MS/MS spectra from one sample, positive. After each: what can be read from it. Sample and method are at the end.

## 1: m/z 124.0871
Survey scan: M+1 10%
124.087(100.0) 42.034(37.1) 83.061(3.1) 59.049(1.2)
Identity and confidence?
Best structure, with high confidence: 3,3'-Iminobispropanenitrile, N#CCCNCCC#N (C6H9N3, [M+H]+). Class: Organonitrogen compounds. RT 5.3 min. Energy setting: 30.
Peaks: 124.087 C6H10N3+ precursor | 83.061 C4H7N2+ | 42.034 C2H4N+
Structure candidates for C6H9N3 [M+H]+, most likely first: 3,3'-Iminobispropanenitrile, N#CCCNCCC#N (0.96) | none of these (0.04)

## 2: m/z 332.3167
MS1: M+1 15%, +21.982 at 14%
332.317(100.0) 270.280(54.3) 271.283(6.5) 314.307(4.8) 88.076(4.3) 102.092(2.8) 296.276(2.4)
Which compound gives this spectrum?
Likely formula C19H41NO3 ([M+H]+, ion C19H42NO3+). Class: Organonitrogen compounds. RT 5.3 min. Energy setting: 30.
Peaks: 332.317 C19H42NO3+ precursor | 314.307 C19H40NO2+ | 270.280 C17H36NO+ | 102.092 C5H12NO+ | 88.076 C4H10NO+
Structure candidates for C19H41NO3 [M+H]+, most likely first: CCCCCCCCCCCCCN(CCO)CCOCCO (in silico) (0.20) | none of these (0.80)

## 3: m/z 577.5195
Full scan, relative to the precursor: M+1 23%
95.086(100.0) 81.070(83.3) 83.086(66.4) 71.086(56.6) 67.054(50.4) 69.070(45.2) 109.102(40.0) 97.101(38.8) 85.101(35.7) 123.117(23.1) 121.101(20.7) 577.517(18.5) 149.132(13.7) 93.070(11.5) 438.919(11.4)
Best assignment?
Composition C37H69O4+; not identified further. RT 5.3 min. Energy setting: 30.
Peaks: 577.517 C37H69O4+ precursor | 149.132 C11H17+ | 123.117 C9H15+ | 121.101 C9H13+ | 109.102 C8H13+ | 97.101 C7H13+ | 95.086 C7H11+ | 93.070 C7H9+ | 85.101 C6H13+ | 83.086 C6H11+ | 81.070 C6H9+ | 71.086 C5H11+ | 69.070 C5H9+ | 67.054 C5H7+

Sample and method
Mass spectrometer: Thermo Orbitrap Exploris 120
Sample metadata: group: psychrophile; strain: isolate D73; material: sterilized milk culture; method: positive ion mode; treatment: psychrophilic isolate inoculated, 6.5 C for 10 days; chromatography: Reversed phase; ACQUITY UPLC HSS T3 (150 x 2.1mm,1.8um)
Project: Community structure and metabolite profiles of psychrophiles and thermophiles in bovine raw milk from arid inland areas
